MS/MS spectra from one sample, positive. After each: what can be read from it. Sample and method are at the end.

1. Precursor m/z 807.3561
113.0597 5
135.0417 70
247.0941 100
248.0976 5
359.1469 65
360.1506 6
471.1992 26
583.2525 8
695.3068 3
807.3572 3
Not annotated. It comes off at 325 s.

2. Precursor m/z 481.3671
95.0856 32 C7H11+
107.0856 24 C8H11+
109.1013 38 C8H13+
119.0857 22 C9H11+
121.1013 29
133.1013 38
135.1169 24
147.1170 100
161.1326 38 C12H17+
421.3474 57 C30H45O+ loss of C2H4O2
The ion is C32H49O3+. Class: Prenol lipids. (p = 1.00). It comes off at 326 s.

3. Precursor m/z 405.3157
71.0495 12 C4H7O+
95.0856 6 C7H11+
133.1012 7
139.1119 100 C9H15O+
155.0856 23 C12H11+
187.1120 6 C13H15O+
197.1325 15 C15H17+
211.1484 19 C16H19+
253.1949 6 C19H25+
405.3166 14 precursor
The ion is C29H41O+. This ion alone may not settle the call. (p = 0.91). It comes off at 326 s.

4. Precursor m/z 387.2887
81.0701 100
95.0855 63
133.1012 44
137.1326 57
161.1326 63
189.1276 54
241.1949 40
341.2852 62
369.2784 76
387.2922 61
Not annotated. It comes off at 326 s.

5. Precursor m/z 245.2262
81.0701 19 C6H9+
95.0855 23 C7H11+
107.0854 18 C8H11+
109.1013 22 C8H13+
119.0855 18 C9H11+
121.1013 22
149.1326 32 C11H17+ loss of C7H12
175.1483 20 C13H19+ loss of C5H10
189.1635 21 C14H21+ loss of C4H8
245.2263 100 precursor
The ion is C18H29+. (p = 1.00). It comes off at 326 s.

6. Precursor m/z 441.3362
95.0856 50 C7H11+
109.1013 45 C8H13+
133.1013 42
135.1169 39
147.1170 39
161.1327 75 C12H17+
189.1276 87 C13H17O+
271.2056 68 C19H27O+
423.3259 100 C29H43O2+ loss of H2O
424.3297 56
The ion is C29H45O3+. (p = 1.00). It comes off at 327 s.

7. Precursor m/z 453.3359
81.0701 61 C6H9+
93.0699 42 C7H9+
95.0856 43 C7H11+
107.0856 47 C8H11+
109.1013 80 C8H13+
133.1012 100
135.1169 72
147.1169 44
173.1327 55
255.2105 43 C19H27+
The ion is C30H45O3+. Class: Prenol lipids. (p = 1.00). It comes off at 328 s.

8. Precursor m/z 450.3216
81.0701 100 C6H9+
107.0856 19 C8H11+
135.1169 27
137.1326 96 C10H17+
187.1119 22 C13H15O+
219.1383 53 C14H19O2+
247.1327 21 C15H19O3+
265.1433 60 C15H21O4+
271.2056 13 C19H27O+
279.1588 41 C16H23O4+
The ion is C26H44NO5+. (p = 0.94). It comes off at 328 s.

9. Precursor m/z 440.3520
95.0856 11 C7H11+
119.0857 11 C9H11+
133.1012 12
153.1275 17 C10H17O+
161.1326 42 C12H17+
189.1275 65 C13H17O+
215.1434 12 C15H19O+
271.2056 43 C19H27O+
423.3260 100 C29H43O2+ loss of NH3
424.3295 14
Best ion formula, uncertain: C29H46NO2+. (p = 0.89). It comes off at 329 s.

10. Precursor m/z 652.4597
109.1013 23 C8H13+
123.1169 18
133.1012 25
173.1326 42
253.1951 55 C19H25+
255.2106 28 C19H27+
271.2053 19 C19H27O+
299.2001 48 C20H27O2+
301.2157 100 C20H29O2+
317.2108 37 C20H29O3+
Ion C40H62NO6+, likely [M+NH4]+ of C40H58O6; structure open. (p = 0.96). It comes off at 329 s.

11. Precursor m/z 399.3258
99.0805 14 C6H11O+
121.1012 17
131.0856 14
145.1013 23
147.1169 14
153.1275 13 C10H17O+
159.1170 23
165.1276 19 C11H17O+
173.1326 66
229.1953 100 C17H25+
The ion is C27H43O2+. (p = 0.99). It comes off at 329 s.

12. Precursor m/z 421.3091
81.0701 10 C6H9+
95.0856 8 C7H11+
109.1014 7 C8H13+
133.1013 10
153.1275 17 C10H17O+
187.1119 100 C13H15O+
188.1152 7
269.1898 19 C19H25O+
403.2981 7 C29H39O+ loss of H2O
421.3090 47 precursor
The ion is C29H41O2+. Class: Prenol lipids. (p = 0.99). It comes off at 329 s.

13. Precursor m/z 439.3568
95.0856 25 C7H11+
133.1012 20
135.1168 21
153.1275 23 C10H17O+
187.1118 100 C13H15O+
188.1152 24
191.1794 21 C14H23+
203.1796 22 C15H23+
421.3088 33
422.3134 23
The ion is C30H47O2+. (p = 0.99). It comes off at 330 s.

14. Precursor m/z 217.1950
95.0856 32 C7H11+
105.0700 22 C8H9+
107.0856 20 C8H11+
109.1013 36 C8H13+
119.0857 22 C9H11+ loss of C7H14
121.1013 19
123.1169 18
147.1170 23
161.1327 62 C12H17+ loss of C4H8
217.1954 100 precursor
The ion is C16H25+. (p = 1.00). It comes off at 330 s.

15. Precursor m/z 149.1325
69.0702 12 C5H9+ loss of C6H8
79.0545 12 C6H7+ loss of C5H10
81.0700 25 C6H9+ loss of C5H8
91.0542 8 C7H7+ loss of C4H10
93.0700 89 C7H9+ loss of C4H8
105.0701 5 C8H9+ loss of C3H8
107.0856 61 C8H11+ loss of C3H6
121.0649 10
121.1012 34
149.1326 100 precursor
The ion is C11H17+. (p = 1.00). It comes off at 331 s.

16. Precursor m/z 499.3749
81.0701 7 C6H9+
95.0856 7 C7H11+
107.0856 6 C8H11+
109.1013 11 C8H13+
121.1012 6
123.1169 6
133.1012 8
135.1169 6
173.1326 5
499.3768 100 precursor
The ion is C32H51O4+. Class: Prenol lipids. (p = 1.00). It comes off at 331 s.

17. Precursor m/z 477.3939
81.0700 100 C6H9+
93.0700 50 C7H9+
95.0855 80 C7H11+
107.0856 53 C8H11+
109.1013 74 C8H13+
133.1012 54
135.1169 61
147.1168 49
149.1328 52 C11H17+
203.1797 50 C15H23+
Ion C30H53O4+, likely [M+H]+ of C30H52O4; structure open. (p = 1.00). It comes off at 332 s.
Ranked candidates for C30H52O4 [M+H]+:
Panaxatriol, CC1(C)CCCC(C)(C2CCC3(C)C2C(O)CC2C4(C)CCC(O)C(C)(C)C4C(O)CC23C)O1: 27%
Protopanaxatriol, CC(C)=CCCC(C)(O)C1CCC2(C)C1C(O)CC1C3(C)CCC(O)C(C)(C)C3C(O)CC12C: 13%
MOGROL, CC(CCC(O)C(C)(C)O)C1CCC2(C)C3CC=C4C(CCC(O)C4(C)C)C3(C)C(O)CC12C: 4%
C=C(C)C(O)CCC(C)(O)C1CCC2(C)C1C(O)CC1C3(C)CCC(O)C(C)(C)C3CCC12C: 3%
something else: 53%

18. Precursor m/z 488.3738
95.0856 55 C7H11+
109.1012 63 C8H13+
133.1013 62
135.1168 94
147.1169 53
153.1277 60 C10H17O+
173.1327 88
255.2108 84 C19H27+
271.2054 100 C19H27O+
301.2157 94 C20H29O2+
The ion is C30H50NO4+. Class: Prenol lipids. (p = 1.00). It comes off at 332 s.

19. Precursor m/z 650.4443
109.1012 12 C8H13+
125.0963 13 C8H13O+
147.0806 15 C10H11O+
173.1326 26
187.1119 54 C13H15O+
253.1953 14 C19H25+
255.2106 12 C19H27+
269.1898 27 C19H25O+
301.2155 19 C20H29O2+
315.1955 100 C20H27O3+
Ion C40H60NO6+, likely [M+NH4]+ of C40H56O6; structure open. (p = 0.95). It comes off at 332 s.

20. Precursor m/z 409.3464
81.0700 29 C6H9+
95.0855 31 C7H11+
107.0855 29 C8H11+
109.1012 26 C8H13+
123.1169 24
153.1274 27 C10H17O+
175.1482 100 C13H19+
187.1482 42 C14H19+
257.2263 38 C19H29+
409.3481 33 precursor
The ion is C29H45O+. (p = 1.00). It comes off at 333 s.

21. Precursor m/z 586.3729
95.0856 45 C7H11+
109.1012 47 C8H13+
133.1013 87
147.1169 47
173.1327 55
189.1640 68 C14H21+
201.1639 81 C15H21+
205.1589 77 C14H21O+
431.2947 58
449.3049 100 C30H41O3+
Ion C34H52NO7+, likely [M+NH4]+ of C34H48O7; structure open. Class: Prenol lipids. (p = 0.98). It comes off at 333 s.

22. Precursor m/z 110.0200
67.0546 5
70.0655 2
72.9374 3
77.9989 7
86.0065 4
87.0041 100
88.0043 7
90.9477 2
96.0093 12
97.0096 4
Unassigned. It comes off at 333 s.

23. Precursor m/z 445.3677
69.0702 36 C5H9+
81.0700 44 C6H9+
95.0856 42 C7H11+
107.0855 29 C8H11+
109.1012 36 C8H13+
133.1012 46
135.1168 30
165.0911 46
191.1068 44 C12H15O2+
427.3588 100 C29H47O2+ loss of H2O
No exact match. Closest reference: Ergosterol peroxide, CC(C)C(C)C=CC(C)C1CCC2C1(C)CCC1C23C=CC2(CC(O)CCC12C)OO3 ([M+H]+ 429.3363), shifted by +16.0313 (+CH4). 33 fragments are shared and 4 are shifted. That gives C29H48O3 ([M+H]+). The link is tentative. It comes off at 336 s.

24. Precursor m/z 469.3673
81.0700 58 C6H9+
93.0699 49 C7H9+
95.0856 58 C7H11+
107.0856 62 C8H11+
109.1012 72 C8H13+
121.1012 46
133.1012 100
135.1168 62
173.1324 65
271.2056 57
Formula C31H48O3, ion [M+H]+. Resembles Dehydroeburicoic acid (C=C(CCC(C(=O)O)C1CCC2(C)C3=CCC4C(C)(CCC(O)C4(C)C)C3=CCC12C)C(C)C) but not peak for peak; possibly an isomer. Belongs to Steroids and steroid derivatives. It comes off at 336 s.

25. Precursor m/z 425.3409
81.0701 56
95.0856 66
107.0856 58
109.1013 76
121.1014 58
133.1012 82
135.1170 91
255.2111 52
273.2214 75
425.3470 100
No annotation. It comes off at 337 s.

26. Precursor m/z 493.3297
81.0701 11 C6H9+
95.0856 11 C7H11+
107.0858 11 C8H11+
109.1015 12 C8H13+
133.1014 14
135.1167 11
191.1805 9 C14H23+
323.1981 11 C20H28NaO2+
363.1738 9
493.3295 100 precursor
Ion C30H46NaO4+, likely [M+Na]+ of C30H46O4; structure open. (p = 0.97). It comes off at 338 s.

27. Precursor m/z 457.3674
69.0703 38 C5H9+
81.0701 42 C6H9+
95.0856 45 C7H11+
107.0857 34 C8H11+
109.1014 47 C8H13+
121.1013 34
135.1169 40
149.1328 50 C11H17+
191.1795 42 C14H23+
315.2319 100 C21H31O2+
Ion C30H49O3+, likely [M+H]+ of C30H48O3; structure open. (p = 0.84). It comes off at 338 s.

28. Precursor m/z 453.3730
81.0701 58 C6H9+
95.0856 100 C7H11+
109.1014 88 C8H13+
121.1014 65
133.1014 81
135.1170 82
147.1171 68
191.1797 100 C14H23+
203.1797 86 C15H23+
297.2571 68 C22H33+
The ion is C31H49O2+. Class: Prenol lipids. (p = 1.00). It comes off at 340 s.

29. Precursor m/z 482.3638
59.0609 28
109.1013 26 C8H13+
131.0857 31
133.1013 100
159.1170 15
173.1327 76
255.2110 39 C19H27+
315.2321 18 C21H31O2+
387.3054 37 C29H39+ loss of C2H9NO3
447.3255 41 C31H43O2+ loss of H2O + NH3
Ion C31H48NO3+, likely [M+NH4]+ of C31H44O3; structure open. Class: Prenol lipids. (p = 0.99). It comes off at 340 s.

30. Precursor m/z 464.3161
81.0702 5 C6H9+
95.0857 4
105.0700 9 C8H9+
109.1013 3
133.1013 98
187.1119 31 C13H15O+
269.1890 5 C19H25O+
315.1956 100 C20H27O3+
316.1993 10
447.3481 4
Ion C30H42NO3+, likely [M+NH4]+ of C30H38O3; structure open. Class: Prenol lipids. (p = 0.92). It comes off at 344 s.

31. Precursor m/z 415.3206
57.0704 64 C4H9+
81.0701 47 C6H9+
93.0700 41 C7H9+
95.0856 56 C7H11+
119.0856 43 C9H11+
161.1327 100 C12H17+
189.1276 88 C13H17O+
285.2213 61 C20H29O+
364.3300 56
415.3212 41 precursor
The ion is C27H43O3+. (p = 0.99). It comes off at 346 s.

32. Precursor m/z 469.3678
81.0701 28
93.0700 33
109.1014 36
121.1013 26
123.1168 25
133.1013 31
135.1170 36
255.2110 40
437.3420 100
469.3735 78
Unknown. It comes off at 346 s.

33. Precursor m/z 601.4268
95.0856 25 C7H11+
107.0855 20 C8H11+
109.1013 32 C8H13+
123.1168 29
133.1014 33
147.1169 22
159.1171 20
173.1327 100
255.2108 28 C19H27+
301.2158 56 C20H29O2+
The ion is C40H57O4+. (p = 1.00). It comes off at 347 s.

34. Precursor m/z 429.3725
69.0703 27 C5H9+
81.0701 20 C6H9+
83.0857 21 C6H11+
95.0856 25 C7H11+
97.0649 100 C6H9O+
109.0649 88 C7H9O+
257.1899 30 C18H25O+
271.2056 32 C19H27O+
411.3643 40 C29H47O+ loss of H2O
429.3751 35 precursor
Ion C29H49O2+, likely [M+H]+ of C29H48O2; structure open. Class: Steroids and steroid derivatives. (p = 0.96). It comes off at 349 s.

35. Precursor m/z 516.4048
81.0701 49 C6H9+
93.0700 68 C7H9+
95.0854 41 C7H11+
107.0856 57 C8H11+
109.1012 65 C8H13+
121.1009 39
135.1171 91
147.1170 40
255.2104 100 C19H27+
301.2158 51 C20H29O2+
The ion is C32H54NO4+. (p = 1.00). It comes off at 349 s.

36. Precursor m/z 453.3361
81.0701 46 C6H9+
93.0701 68 C7H9+
95.0858 51 C7H11+
107.0855 61 C8H11+
109.1014 62 C8H13+
133.1014 60
135.1169 95
173.1327 45
255.2107 100 C19H27+
453.3372 68 precursor
The ion is C30H45O3+. Class: Prenol lipids. (p = 1.00). It comes off at 349 s.

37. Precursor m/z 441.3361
81.0701 67 C6H9+
93.0700 48 C7H9+
95.0857 88 C7H11+
107.0857 59 C8H11+
109.1014 100 C8H13+
121.1012 62
123.1170 62
133.1012 55
135.1171 59
191.1797 69
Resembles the [M+H-H2O]+ spectrum of enoxolone (CC1(C(=O)O)CCC2(C)CCC3(C)C(=CC(=O)C4C5(C)CCC(O)C(C)(C)C5CCC43C)C2C1, m/z 453.3363); the precursor differs by -C. (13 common, 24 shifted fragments) That gives C29H45O3+. The formula is firmer than the structure. It comes off at 350 s.

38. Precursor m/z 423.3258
81.0701 27 C6H9+
95.0857 49 C7H11+
107.0857 34 C8H11+
109.1014 42 C8H13+
121.1014 27
123.1168 31
133.1014 32
135.1169 25
231.1747 100 C16H23O+
271.2056 37 C19H27O+
The ion is C29H43O2+. (p = 0.99). It comes off at 351 s.

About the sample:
Source given for the study: environmental samples
Instrument: Q Exactive
Preparation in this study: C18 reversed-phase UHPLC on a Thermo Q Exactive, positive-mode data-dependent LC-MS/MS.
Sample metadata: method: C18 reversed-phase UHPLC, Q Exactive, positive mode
Data set: EMP 500 Metabolomics
Keywords: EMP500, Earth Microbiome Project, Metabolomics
